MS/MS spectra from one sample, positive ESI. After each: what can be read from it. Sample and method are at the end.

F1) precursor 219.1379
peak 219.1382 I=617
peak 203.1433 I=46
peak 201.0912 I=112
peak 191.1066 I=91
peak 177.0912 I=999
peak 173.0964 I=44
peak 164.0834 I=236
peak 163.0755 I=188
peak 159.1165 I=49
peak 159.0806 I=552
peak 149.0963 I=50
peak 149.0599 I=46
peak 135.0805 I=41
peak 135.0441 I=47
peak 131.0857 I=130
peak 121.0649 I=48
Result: Fragments: 191.1066 C12H15O2+, 177.0912 C11H13O2+, 163.0755 C10H11O2+, 159.0806 C11H11O+, 149.0963 C10H13O+, 131.0857 C10H11+. The ion is C14H19O2+. tR 6.8 min.

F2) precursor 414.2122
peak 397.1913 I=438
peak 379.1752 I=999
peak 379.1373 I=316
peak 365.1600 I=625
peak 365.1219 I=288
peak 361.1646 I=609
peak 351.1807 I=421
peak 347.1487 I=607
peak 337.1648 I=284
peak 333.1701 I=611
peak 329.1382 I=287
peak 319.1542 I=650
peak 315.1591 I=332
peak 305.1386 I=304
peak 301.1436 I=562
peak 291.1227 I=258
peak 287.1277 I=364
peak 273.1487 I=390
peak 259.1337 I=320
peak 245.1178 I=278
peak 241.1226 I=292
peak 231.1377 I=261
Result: Fragments: 379.1752 C20H27O7+, 365.1600 C19H25O7+, 333.1701 C19H25O5+, 319.1542 C18H23O5+. C20H32NO8+; most likely C20H28O8 as [M+NH4]+. No structure assigned. tR 6.9 min.

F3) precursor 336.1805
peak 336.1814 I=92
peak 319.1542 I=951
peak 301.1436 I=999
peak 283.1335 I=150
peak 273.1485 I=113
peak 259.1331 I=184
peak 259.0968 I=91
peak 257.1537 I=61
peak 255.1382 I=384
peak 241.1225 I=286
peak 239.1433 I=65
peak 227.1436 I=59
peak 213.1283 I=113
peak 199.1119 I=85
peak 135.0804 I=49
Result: C18H26NO5+; most likely C18H22O5 as [M+NH4]+. No structure assigned. tR 6.9 min.

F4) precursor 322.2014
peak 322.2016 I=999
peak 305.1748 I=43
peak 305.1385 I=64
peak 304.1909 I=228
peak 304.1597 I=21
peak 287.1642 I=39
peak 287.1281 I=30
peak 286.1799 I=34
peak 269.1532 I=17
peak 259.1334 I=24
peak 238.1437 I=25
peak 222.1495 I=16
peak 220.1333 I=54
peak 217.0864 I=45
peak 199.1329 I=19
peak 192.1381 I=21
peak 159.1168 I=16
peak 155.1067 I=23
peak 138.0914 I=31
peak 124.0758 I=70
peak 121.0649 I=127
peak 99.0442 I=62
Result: The ion is C18H28NO4+. tR 6.9 min.

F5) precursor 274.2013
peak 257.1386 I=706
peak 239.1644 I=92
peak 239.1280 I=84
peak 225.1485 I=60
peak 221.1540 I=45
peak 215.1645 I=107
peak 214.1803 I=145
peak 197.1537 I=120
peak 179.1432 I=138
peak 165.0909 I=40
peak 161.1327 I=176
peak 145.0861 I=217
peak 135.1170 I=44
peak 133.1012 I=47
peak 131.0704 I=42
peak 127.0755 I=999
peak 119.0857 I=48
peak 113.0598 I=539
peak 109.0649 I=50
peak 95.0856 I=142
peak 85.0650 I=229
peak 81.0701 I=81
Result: C14H28NO4+; most likely C14H24O4 as [M+NH4]+. No structure assigned. tR 6.9 min.

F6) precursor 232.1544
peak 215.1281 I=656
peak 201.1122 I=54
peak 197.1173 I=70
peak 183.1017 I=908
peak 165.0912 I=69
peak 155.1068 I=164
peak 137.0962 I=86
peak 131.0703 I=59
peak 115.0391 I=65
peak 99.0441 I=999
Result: Main product ions: 215.1281 C11H19O4+, 183.1017 C10H15O3+, 155.1068 C9H15O2+, 99.0441 C5H7O2+. The ion is C11H22NO4+. Likely class: Keto acids and derivatives. tR 6.9 min.

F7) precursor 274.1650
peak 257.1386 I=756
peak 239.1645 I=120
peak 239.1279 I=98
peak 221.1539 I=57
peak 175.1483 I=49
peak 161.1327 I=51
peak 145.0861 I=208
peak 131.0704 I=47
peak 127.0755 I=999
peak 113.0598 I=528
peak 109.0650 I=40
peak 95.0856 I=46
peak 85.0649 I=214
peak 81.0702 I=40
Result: Fragment formulas: 257.1386 C13H21O5+, 239.1279 C13H19O4+, 145.0861 C7H13O3+, 127.0755 C7H11O2+, 113.0598 C6H9O2+, 85.0649 C5H9O+. The ion is C13H24NO5+. tR 6.9 min.

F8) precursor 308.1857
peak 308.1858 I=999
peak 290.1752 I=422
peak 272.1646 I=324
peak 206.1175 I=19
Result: C17H26NO4+; most likely C17H25NO4 as [M+H]+. No structure assigned. tR 6.9 min.

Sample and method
Source given for the study: Ocean Environmental Samples
MS platform: Q Exactive
Study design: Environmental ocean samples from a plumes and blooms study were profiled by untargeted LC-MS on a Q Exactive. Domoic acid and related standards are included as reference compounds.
Method: Q Exactive LC-MS
Title: 220420 PlumesBlooms EnvMetabOrbi
Accession: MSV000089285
